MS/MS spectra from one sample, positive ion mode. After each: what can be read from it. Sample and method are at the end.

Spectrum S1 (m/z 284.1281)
**VS, >50%** 135.044 [C8H7O2+ (C9H11NO lost)], 201.055 [C12H9O3+ (C5H9N lost)], 284.128 [precursor]
**M, 5-20%** 115.054 [C9H7+ (C8H11NO3 lost)], 136.049, 143.049 [C10H7O+ (C7H11NO2 lost)], 159.044 [C10H7O2+ (C7H11NO lost)], 171.044 [C11H7O2+ (C6H11NO lost)], 173.060 [C11H9O2+ (C6H9NO lost)], 202.058
Interpretation: Composition C17H18NO3+; not identified further. Likely class: Benzodioxoles. (p = 1.00). It comes off at 409 s.

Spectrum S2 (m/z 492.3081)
**VS, >50%** 104.107 [C5H14NO+], 184.074 [C5H15NO4P+], 492.306 [precursor]
**S, 20-50%** 490.292
**M, 5-20%** 86.097 [C5H12N+], 112.067, 183.122, 285.244 [C17H33O3+], 437.201, 474.289
Interpretation: Level 3: LPC 16:2 | C24H46NO7P | [M+H]+. It comes off at 410 s.

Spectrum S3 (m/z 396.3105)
**VS, >50%** 396.311 [precursor]
**S, 20-50%** 85.028 [C4H5O2+]
**W, <5%** 86.108, 95.082, 97.101 [C7H13+], 135.116 [C10H15+], 224.106, 334.155, 337.233, 365.854
Interpretation: Composition C23H42NO4+; not identified further. (p = 0.92). It comes off at 428 s.

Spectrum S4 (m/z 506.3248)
**VS, >50%** 184.073 [C5H15NO4P+]
**S, 20-50%** 104.107 [C5H14NO+], 506.326 [precursor]
**M, 5-20%** 124.999, 185.077
**W, <5%** 81.071, 86.095, 466.368, 488.317, 504.278
Interpretation: Level 3: LPC 17:2 | C25H48NO7P | [M+H]+. It comes off at 431 s.

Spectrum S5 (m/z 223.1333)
**VS, >50%** 223.133 [precursor]
**S, 20-50%** 135.043 [C8H7O2+ (C5H12O lost)]
**M, 5-20%** 153.056 [C8H9O3+ (C5H10 lost)], 166.075, 167.070 [C9H11O3+ (C4H8 lost)]
**W, <5%** 136.049, 148.064, 157.071, 165.130, 188.073
Interpretation: Composition C13H19O3+; not identified further. (p = 0.95). It comes off at 443 s.

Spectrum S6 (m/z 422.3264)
**VS, >50%** 422.327 [precursor]
**S, 20-50%** 85.028 [C4H5O2+]
**M, 5-20%** 135.120
**W, <5%** 81.070 [C6H9+], 95.089, 109.102 [C8H13+], 177.128 [C12H17O+], 187.147, 195.133, 389.094
Interpretation: Composition C25H44NO4+; not identified further. (p = 0.99). It comes off at 449 s.

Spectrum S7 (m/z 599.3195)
**VS, >50%** 339.290 [C21H39O3+]
**S, 20-50%** 340.290
**M, 5-20%** 155.011 [C3H8O5P+], 317.064 [C9H18O10P+], 563.296 [C27H48O10P+ (2 H2O lost)], 581.310 [C27H50O11P+ (H2O lost)]
**W, <5%** 98.985 [H4O4P+], 265.250, 419.254, 420.267
Interpretation: Likely formula C27H51O12P ([M+H]+, ion C27H52O12P+). (p = 0.95). It comes off at 481 s.

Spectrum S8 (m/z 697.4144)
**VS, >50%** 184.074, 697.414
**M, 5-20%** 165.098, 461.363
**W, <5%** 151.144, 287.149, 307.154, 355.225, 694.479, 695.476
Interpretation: No confident match or formula. It comes off at 528 s.

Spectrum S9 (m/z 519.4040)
**VS, >50%** 501.394 [C32H53O4+ (H2O lost)]
**S, 20-50%** 184.077, 371.297, 405.305, 483.382 [C32H51O3+ (2 H2O lost)], 502.401 [C32H54O4+•]
**M, 5-20%** 95.084, 207.176, 407.312, 517.391
Interpretation: Composition C32H55O5+; not identified further. (p = 0.94). It comes off at 580 s.

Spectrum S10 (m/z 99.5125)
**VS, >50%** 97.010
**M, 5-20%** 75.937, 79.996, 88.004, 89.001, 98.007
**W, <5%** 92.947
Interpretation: No annotation. It comes off at 652 s.

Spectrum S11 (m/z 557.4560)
**VS, >50%** 557.457 [precursor]
**M, 5-20%** 95.086 [C7H11+], 121.102 [C9H13+], 449.362 [C28H49O4+ (C8H12 lost)], 539.444 [C36H59O3+ (H2O lost)], 555.443
**W, <5%** 109.102 [C8H13+], 147.117 [C11H15+], 149.132 [C11H17+], 345.273
Interpretation: Composition C36H61O4+; not identified further. (p = 0.92). It comes off at 655 s.

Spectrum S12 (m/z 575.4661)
**VS, >50%** 279.232 [C18H31O2+], 557.459 [C36H61O4+ (H2O lost)], 558.459, 575.467 [precursor]
**S, 20-50%** 81.070 [C6H9+], 95.086 [C7H11+], 147.116, 149.134, 389.341 [C26H45O2+ (C10H18O3 lost)], 559.470
Interpretation: Composition C36H63O5+; not identified further. (p = 0.91). It comes off at 664 s.

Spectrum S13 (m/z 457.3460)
**VS, >50%** 457.347 [precursor]
**S, 20-50%** 298.256 [C18H36NS+ (C7H13NO3 lost)]
**M, 5-20%** 86.097 [C5H12N+], 140.107 [C8H14NO+], 172.080, 240.270 [C16H34N+], 299.260, 440.316
**W, <5%** 354.335, 411.339
Interpretation: Likely formula C25H48N2O3S ([M+H]+, ion C25H49N2O3S+). (p = 0.92). It comes off at 681 s.

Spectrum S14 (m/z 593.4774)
**VS, >50%** 279.231 [C18H31O2+], 391.356 [C26H47O2+], 403.357 [C27H47O2+ (C9H18O4 lost)], 559.474, 575.468 [C36H63O5+ (H2O lost)], 577.482
**S, 20-50%** 95.086 [C7H11+], 557.459 [C36H61O4+ (2 H2O lost)], 576.472, 591.459
Interpretation: Composition C36H65O6+; not identified further. (p = 0.97). It comes off at 685 s.

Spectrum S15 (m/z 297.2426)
**VS, >50%** 261.218, 279.231 [C18H31O2+ (H2O lost)]
**S, 20-50%** 81.070 [C6H9+], 83.087, 93.070 [C7H9+], 95.085 [C7H11+], 125.097 [C8H13O+ (C10H20O2 lost)], 189.113, 297.244 [precursor]
**M, 5-20%** 149.132 [C11H17+ (C7H16O3 lost)]
Interpretation: Composition C18H33O3+; not identified further. (p = 1.00). It comes off at 696 s.

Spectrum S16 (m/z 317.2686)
**VS, >50%** 83.086 [C6H11+], 95.087, 97.102 [C7H13+], 141.127 [C9H17O+ (C9H20O3 lost)], 245.225, 263.238 [C18H31O+ (3 H2O lost)], 281.248 [C18H33O2+ (2 H2O lost)], 299.259 [C18H35O3+ (H2O lost)]
**S, 20-50%** 109.102 [C8H13+], 123.117 [C9H15+ (C9H22O4 lost)]
Interpretation: Composition C18H37O4+; not identified further. (p = 1.00). It comes off at 718 s.

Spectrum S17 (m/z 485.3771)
**VS, >50%** 485.379 [precursor]
**S, 20-50%** 326.289 [C20H40NS+ (C7H13NO3 lost)]
**M, 5-20%** 86.096 [C5H12N+], 172.079 [C8H14NOS+], 268.302, 382.367 [C24H48NO2+ (C3H5NOS lost)]
**W, <5%** 132.101, 292.300 [C20H38N+ (C7H15NO3S lost)], 309.255 [C18H33N2O2+ (C9H20OS lost)], 327.293
Interpretation: Likely formula C27H52N2O3S ([M+H]+, ion C27H53N2O3S+). (p = 0.91). It comes off at 727 s.

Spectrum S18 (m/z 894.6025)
**VS, >50%** 184.073 [C5H15NO4P+]
**S, 20-50%** 894.604 [precursor]
**M, 5-20%** 125.000 [C2H6O4P+]
**W, <5%** 86.097, 185.076, 186.082, 201.047, 231.139, 305.984
Interpretation: The ion is best explained as C53H85NO8P+. It comes off at 740 s.

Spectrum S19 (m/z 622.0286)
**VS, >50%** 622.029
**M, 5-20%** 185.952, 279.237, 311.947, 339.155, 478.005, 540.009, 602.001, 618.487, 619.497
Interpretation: No confident match or formula. It comes off at 763 s.

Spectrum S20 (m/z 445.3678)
**VS, >50%** 139.076 [C8H11O2+], 307.299 [C21H39O+ (C8H10O2 lost)], 445.369 [precursor]
**S, 20-50%** 83.085 [C6H11+], 95.086 [C7H11+], 97.102 [C7H13+], 163.147 [C12H19+], 165.092 [C10H13O2+], 193.088, 289.288 [C21H37+ (C8H12O3 lost)]
Interpretation: Composition C29H49O3+; not identified further. (p = 0.98). It comes off at 784 s.

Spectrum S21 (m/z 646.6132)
**VS, >50%** 262.254 [C18H32N+]
**S, 20-50%** 263.256, 264.269 [C18H34N+], 628.605 [C42H78NO2+ (H2O lost)], 629.611 [C42H79NO2+•], 630.606
**M, 5-20%** 265.272, 280.263 [C18H34NO+], 282.284, 610.605
Interpretation: Likely formula C42H79NO3 ([M+H]+, ion C42H80NO3+). (p = 0.95). It comes off at 863 s.

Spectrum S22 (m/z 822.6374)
**VS, >50%** 184.073 [C5H15NO4P+]
**M, 5-20%** 86.096 [C5H12N+], 124.998, 146.982, 185.073, 305.980, 768.503, 820.617, 822.638 [precursor]
**W, <5%** 818.588
Interpretation: [M+H]+ of PC O-40:5, C48H88NO7P. (p = 0.91). It comes off at 868 s.

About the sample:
Source: Homo sapiens
Mass spectrometer: maXis 4G
Preparation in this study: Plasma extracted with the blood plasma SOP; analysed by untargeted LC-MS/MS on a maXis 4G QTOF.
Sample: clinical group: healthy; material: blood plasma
Study: Nobel twin study blood plasma
